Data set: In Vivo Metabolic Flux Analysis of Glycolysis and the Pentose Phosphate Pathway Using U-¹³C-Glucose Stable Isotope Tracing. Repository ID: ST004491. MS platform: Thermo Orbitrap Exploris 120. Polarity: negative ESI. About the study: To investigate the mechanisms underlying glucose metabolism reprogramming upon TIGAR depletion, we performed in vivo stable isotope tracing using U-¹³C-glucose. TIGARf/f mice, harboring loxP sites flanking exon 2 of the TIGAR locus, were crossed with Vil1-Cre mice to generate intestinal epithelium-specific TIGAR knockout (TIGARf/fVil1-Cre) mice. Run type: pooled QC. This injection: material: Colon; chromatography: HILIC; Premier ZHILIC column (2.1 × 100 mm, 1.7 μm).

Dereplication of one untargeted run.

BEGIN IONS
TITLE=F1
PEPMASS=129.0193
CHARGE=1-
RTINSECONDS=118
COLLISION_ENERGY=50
55.0191 23 C3H3O- (loss of C2H2O3)
57.0346 91 C3H5O- (loss of C2O3)
67.0189 100 C4H3O- (loss of CH2O3)
85.0294 78 C4H5O2- (loss of CO2)
129.0194 20 C5H5O4- precursor
END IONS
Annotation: Ion formula C5H5O4-; adduct and structure open. Estimated probability 1.00.

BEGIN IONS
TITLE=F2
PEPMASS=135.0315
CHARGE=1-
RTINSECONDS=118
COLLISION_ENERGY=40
65.0146 3 C3HN2- (loss of C2H2N2O)
66.0098 18
66.9443 1
92.0255 31 C4H2N3- (loss of HNCO)
93.0208 8
93.0346 3
99.9258 1
107.0362 1
108.0205 18 C4H2N3O- (loss of HCN)
108.0317 11
120.0218 1
126.0309 9
126.8832 1
133.0161 1
135.0313 100 C5H3N4O- precursor
END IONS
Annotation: Ion formula C5H3N4O-; adduct and structure open. Possibly formed in the source. Estimated probability 1.00.

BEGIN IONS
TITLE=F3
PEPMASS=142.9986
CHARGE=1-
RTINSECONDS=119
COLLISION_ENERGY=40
53.0034 13 C3HO- (loss of C2H2O4)
59.0138 5 C2H3O2- (loss of C3O3)
61.0183 1
68.9982 3 C3HO2- (loss of C2H2O3)
71.0139 22 C3H3O2- (loss of C2O3)
80.9983 3 C4HO2- (loss of CH2O3)
87.0087 5 C3H3O3- (loss of C2O2)
96.9932 8 C4HO3- (loss of CH2O2)
98.9544 2
100.9336 3
112.9881 12 C4HO4- (loss of CH2O)
115.0038 2 C4H3O4- (loss of CO)
116.0265 1
124.9882 24
140.9831 6
142.9987 100 C5H3O5- precursor
END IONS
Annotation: Ion formula C5H3O5-; adduct and structure open. Estimated probability 1.00.

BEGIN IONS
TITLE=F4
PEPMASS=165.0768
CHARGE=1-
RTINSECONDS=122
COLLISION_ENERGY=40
55.0191 7 C3H3O-
57.0348 8 C3H5O-
59.0139 100 C2H3O2-
69.0348 7 C4H5O- (loss of C2H8O4)
71.0139 55 C3H3O2- (loss of C3H10O3)
73.0295 37 C3H5O2- (loss of C3H8O3)
81.0347 4 C5H5O- (loss of CH8O4)
83.0142 6 C4H3O2- (loss of C2H10O3)
83.0505 7 C5H7O- (loss of CH6O4)
85.0296 42 C4H5O2- (loss of C2H8O3)
87.0455 6 C4H7O2- (loss of C2H6O3)
89.0245 40 C3H5O3- (loss of C3H8O2)
97.0294 4
99.0456 4 C5H7O2- (loss of CH6O3)
101.0245 47 C4H5O3- (loss of C2H8O2)
103.0404 20 C4H7O3- (loss of C2H6O2)
111.0453 8 C6H7O2- (loss of 3 H2O)
115.0404 5 C5H7O3- (loss of CH6O2)
119.0354 9 C4H7O4- (loss of C2H6O)
147.0663 18 C6H11O4- (loss of H2O)
165.0771 50 C6H13O5- precursor
END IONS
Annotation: C6H13O5-; most likely C6H14O5 as [M-H]-. No structure assigned. Estimated probability 0.99.
Ranked candidates for C6H14O5 [M-H]-: Fucitol, CC(O)C(O)C(O)C(O)CO, p=0.47; hexane-1,2,3,4,6-pentol, OCCC(O)C(O)C(O)CO, p=0.12; hexane-1,1,4,5,6-pentol, OCC(O)C(O)CCC(O)O, p=0.05; hexane-2,3,3,4,5-pentol, CC(O)C(O)C(O)(O)C(C)O, p=0.03; other, p=0.33

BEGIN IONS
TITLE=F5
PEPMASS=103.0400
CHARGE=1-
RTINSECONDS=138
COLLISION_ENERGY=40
57.0346 76 C3H5O- (loss of CH2O2)
59.0138 9 C2H3O2- (loss of C2H4O)
73.0295 2
85.0294 2
101.0246 2
103.0401 100 C4H7O3- precursor
END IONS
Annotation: Ion formula C4H7O3-; adduct and structure open. Estimated probability 1.00.

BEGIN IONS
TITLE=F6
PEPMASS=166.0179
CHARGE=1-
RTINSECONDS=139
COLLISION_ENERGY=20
52.0545 17
79.9575 78
80.9652 100 HO3S- (loss of C4H7NO)
81.9646 26
137.0100 17
148.9737 37
END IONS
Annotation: C4H8NO4S-; most likely C4H9NO4S as [M-H]-. No structure assigned. Estimated probability 0.99.
Ranked candidates for C4H9NO4S [M-H]-: N-Acetyltaurine, CC(=O)NCCS(=O)(=O)O, p=0.35; 3-amino-4-oxobutane-1-sulfonic acid, NC(C=O)CCS(=O)(=O)O, p=0.04; 2-(2-oxoethylamino)ethanesulfonic acid, O=CCNCCS(=O)(=O)O, p=0.03; other, p=0.58

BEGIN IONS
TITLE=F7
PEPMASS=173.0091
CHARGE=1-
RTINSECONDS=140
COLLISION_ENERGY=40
53.0034 6 C3HO-
55.0191 14 C3H3O-
57.0347 6 C3H5O-
59.0141 9 C2H3O2- acetate or sugar cross-ring ion
68.9980 6 C3HO2-
71.0139 91 C3H3O2-
73.0295 7 C3H5O2- (loss of C3O4)
75.9744 4
83.0136 5 C4H3O2- (loss of C2H2O4)
96.9933 7 C4HO3- (loss of C2H4O3)
99.0089 35 C4H3O3- (loss of C2H2O3)
111.0088 9 C5H3O3- (loss of CH2O3)
112.9883 21 C4HO4- (loss of C2H4O2)
124.9884 31
129.0193 7 C5H5O4- (loss of CO2)
131.0828 5
142.9988 97 C5H3O5- (loss of CH2O)
154.9474 100
173.0103 18 C6H5O6- precursor
END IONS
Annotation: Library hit: Dehydroascorbic acid; C6H6O6; [M-H]-; O=C1C(=O)OC(C(O)CO)C1=O.

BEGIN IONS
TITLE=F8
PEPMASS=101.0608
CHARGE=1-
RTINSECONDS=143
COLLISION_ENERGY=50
55.0190 14 C3H3O- (loss of C2H6O)
57.0346 100 C3H5O- (loss of C2H4O)
101.0611 26 C5H9O2- precursor
END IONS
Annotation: C5H9O2-; most likely C5H10O2 as [M-H]-. No structure assigned. Estimated probability 0.93.
Ranked candidates for C5H10O2 [M-H]-: 3-ethyl-2-methyloxiran-2-ol, CCC1OC1(C)O, p=0.15; isovalerate, CC(C)CC(=O)O, p=0.08; Pivalic acid, CC(C)(C)C(=O)O, p=0.08; 3-propyloxiran-2-ol, CCCC1OC1O, p=0.07; other, p=0.62
